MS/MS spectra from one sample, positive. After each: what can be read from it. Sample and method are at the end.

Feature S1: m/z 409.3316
97.100:3 111.115:4 125.021:5 127.038:5[C6H7O3+] 149.094:4 169.083:8 177.087:4 183.098:4 195.099:12[C11H15O3+] 237.143:3 251.160:4 265.176:4 345.310:5 355.298:3 373.306:12[C25H41O2+ loss of 2 H2O] 391.315:100[C25H43O3+ loss of H2O] 392.319:20 409.328:15[precursor]
Assignment: Ion C25H45O4+, likely [M+H]+ of C25H44O4; structure open. RT = 814 s

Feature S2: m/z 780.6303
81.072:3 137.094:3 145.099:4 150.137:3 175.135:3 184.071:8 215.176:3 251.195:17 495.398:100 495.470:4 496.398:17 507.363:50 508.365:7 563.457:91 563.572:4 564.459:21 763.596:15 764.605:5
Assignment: No annotation. RT = 1148 s

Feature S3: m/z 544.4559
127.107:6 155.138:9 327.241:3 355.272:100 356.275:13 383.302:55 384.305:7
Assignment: Ion formula C31H62NO6+; adduct and structure open. RT = 1090 s

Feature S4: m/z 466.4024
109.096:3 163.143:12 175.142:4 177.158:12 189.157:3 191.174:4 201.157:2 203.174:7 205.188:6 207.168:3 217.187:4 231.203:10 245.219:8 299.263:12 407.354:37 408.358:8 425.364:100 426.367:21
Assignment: Ion formula C32H52NO+; adduct and structure open. Another ion of the same compound would help confirm this. RT = 1069 s

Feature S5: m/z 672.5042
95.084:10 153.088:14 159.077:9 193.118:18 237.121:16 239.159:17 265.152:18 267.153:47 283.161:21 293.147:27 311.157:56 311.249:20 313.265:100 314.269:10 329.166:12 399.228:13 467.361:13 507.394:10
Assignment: Unknown. RT = 940 s

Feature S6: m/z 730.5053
95.085:50[C7H11+] 109.101:91[C8H13+] 121.100:31 125.095:32[C8H13O+] 135.116:34[C10H15+] 137.094:33[C9H13O+] 139.109:68 149.135:32 155.105:67[C9H15O2+] 199.129:36 229.141:98[C12H21O4+] 259.200:40 277.211:64 335.251:34 351.251:53[C21H35O4+] 423.271:36[C24H39O6+] 595.383:31 730.513:100[precursor]
Assignment: Ion formula C39H72NO11+; adduct and structure open. RT = 761 s

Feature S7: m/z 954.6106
95.084:4 133.099:3 135.114:4 145.046:5 147.114:3 149.130:4 159.115:3 163.058:11[C6H11O5+] 243.206:5 259.200:8 261.216:17 333.237:13 335.253:100 336.255:12 337.267:14 595.463:13 613.472:55[C35H65O8+] 614.475:15
Assignment: [M+NH4]+ of DGDG 18:3_18:3, C51H84O15 (rule-based lipid annotation). Chain lengths come from the fragments; sn-positions and double-bond positions are open. RT = 829 s

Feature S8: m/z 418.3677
107.086:11[C8H11+] 109.100:9[C8H13+] 123.114:12 147.114:10 149.131:11[C11H17+] 159.114:9 161.130:16 163.149:15[C12H19+] 175.151:10 191.178:34[C14H23+] 203.175:11 217.194:11[C16H25+] 327.300:11 365.317:28[C27H41+ loss of 2 H2O + NH3] 366.319:10 383.327:100[C27H43O+ loss of H2O + NH3] 384.330:22 401.336:9[C27H45O2+ loss of NH3]
Assignment: Ion C27H48NO2+, likely [M+NH4]+ of C27H44O2; structure open. RT = 763 s

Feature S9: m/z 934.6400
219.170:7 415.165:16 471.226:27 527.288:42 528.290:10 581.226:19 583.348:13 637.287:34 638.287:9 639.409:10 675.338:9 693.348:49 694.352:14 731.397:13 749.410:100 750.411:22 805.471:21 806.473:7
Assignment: Unknown. RT = 960 s

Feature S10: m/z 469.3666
107.084:7[C8H11+] 109.099:9[C8H13+] 123.115:13[C9H15+] 133.101:11 135.114:13 147.115:7[C11H15+] 149.131:11[C11H17+] 161.131:8[C12H17+] 175.149:9[C13H19+] 187.147:7[C14H19+] 311.233:10[C22H31O+] 329.243:100[C22H33O2+] 329.290:6 330.247:11 451.352:53[C31H47O2+ loss of H2O] 452.355:14 453.327:16 469.364:29[precursor]
Assignment: Ion formula C31H49O3+; adduct and structure open. RT = 777 s

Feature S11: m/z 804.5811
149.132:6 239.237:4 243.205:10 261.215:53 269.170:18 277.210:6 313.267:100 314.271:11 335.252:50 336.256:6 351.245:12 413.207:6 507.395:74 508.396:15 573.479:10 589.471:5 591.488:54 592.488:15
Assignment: Unknown. RT = 885 s

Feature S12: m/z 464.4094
95.085:3 109.101:3 193.155:2 205.155:3 205.193:22[C15H25+] 219.173:3 219.208:3 221.189:3 275.233:4 325.287:2 385.341:11 411.357:25[C29H47O+ loss of 2 H2O + NH3] 412.362:6 428.354:2 429.367:100[C29H49O2+ loss of H2O + NH3] 430.371:21 446.368:5 447.368:3
Assignment: Ion C29H54NO3+, likely [M+NH4]+ of C29H50O3; structure open. RT = 789 s

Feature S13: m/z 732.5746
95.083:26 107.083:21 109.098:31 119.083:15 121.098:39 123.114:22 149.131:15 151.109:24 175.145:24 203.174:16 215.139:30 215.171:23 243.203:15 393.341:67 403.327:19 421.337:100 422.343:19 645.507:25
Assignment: Unknown. RT = 963 s

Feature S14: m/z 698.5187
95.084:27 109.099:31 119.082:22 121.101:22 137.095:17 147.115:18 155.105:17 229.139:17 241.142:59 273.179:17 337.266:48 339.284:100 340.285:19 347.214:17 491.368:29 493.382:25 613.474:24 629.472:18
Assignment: Unassigned. RT = 850 s

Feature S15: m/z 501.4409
81.069:23[C6H9+] 83.084:28[C6H11+] 109.101:30[C8H13+] 189.160:16[C9H21N2O2+] 191.178:18[C14H23+] 201.140:16[C13H17N2+] 229.142:61 229.184:23 229.190:18[C12H25N2O2+] 273.182:22[C18H25O2+] 313.266:41[C21H33N2+] 405.337:25 406.344:42[C29H44N+ loss of C3H13NO2] 423.356:100[C30H47O+ loss of C2H10N2O] 424.354:80[C29H46NO+ loss of C3H11NO] 425.360:17 483.368:39 484.367:16
Assignment: Ion formula C32H57N2O2+; adduct and structure open. Another ion of the same compound would help confirm this. RT = 987 s

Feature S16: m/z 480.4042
95.084:28[C7H11+] 99.079:34[C6H11O+] 109.100:54[C8H13+] 111.115:23[C8H15+] 123.115:31[C9H15+] 137.131:44[C10H17+] 149.132:22[C11H17+] 163.147:57[C12H19+] 205.193:76[C15H25+] 219.209:29[C16H27+] 221.151:26[C14H21O2+] 273.254:22[C20H33+] 299.269:27 317.280:36[C22H37O+] 329.279:24 429.367:59 463.373:69[C29H51O4+ loss of NH3] 480.399:100[precursor]
Assignment: Ion C29H54NO4+, likely [M+NH4]+ of C29H50O4; structure open. RT = 782 s

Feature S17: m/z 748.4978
211.107:8 213.123:7 263.139:11 279.132:9 281.148:27 291.134:29[C20H19O2+] 297.142:12 299.159:7 309.143:100 310.147:11 311.157:6 327.153:67 328.158:8 407.213:22 425.224:15 443.235:8 481.286:12 597.368:10[C32H53O10+]
Assignment: Ion formula C42H70NO10+; adduct and structure open. RT = 865 s

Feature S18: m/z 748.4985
155.142:6[C10H19O+] 195.116:5[C15H15+] 213.122:5 229.121:4[C15H17O2+] 263.140:10[C19H19O+] 279.132:5 281.149:24 291.134:13[C20H19O2+] 309.144:100 310.148:14 310.306:6 327.153:78 327.197:5[C21H27O3+] 328.157:11 407.216:5[C26H31O4+] 425.227:22 443.238:5[C26H35O6+] 481.291:11
Assignment: Ion formula C42H70NO10+; adduct and structure open. RT = 823 s

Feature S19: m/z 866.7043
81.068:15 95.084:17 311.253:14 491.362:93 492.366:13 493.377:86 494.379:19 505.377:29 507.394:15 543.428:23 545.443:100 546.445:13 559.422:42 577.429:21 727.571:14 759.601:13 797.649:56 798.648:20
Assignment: Not annotated. RT = 1139 s

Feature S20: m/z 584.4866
98.059:14[C5H8NO+] 131.083:20 150.089:20 231.206:33 243.207:39 260.233:84 261.218:60[C18H29O+] 272.254:26 276.227:17 278.243:38 294.240:14[C18H32NO2+] 336.283:16 352.279:13 514.454:54 532.463:100 533.468:18 566.471:57[C34H64NO5+ loss of H2O] 567.474:13
Assignment: Ion C34H66NO6+, likely [M+H]+ of C34H65NO6; structure open. RT = 839 s

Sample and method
Sample origin: Euphorbia cyparissias
Instrument: Maxis II q-TOF
Study design: Untargeted LC-MS/MS profiling of various Euphorbia species and plant parts (stems, trunks, pools) with QC and solvent blank runs. The design compares species, with no intervention.
Preparation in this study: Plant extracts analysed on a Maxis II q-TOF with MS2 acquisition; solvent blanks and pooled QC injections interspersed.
Dataset: Various plant parts
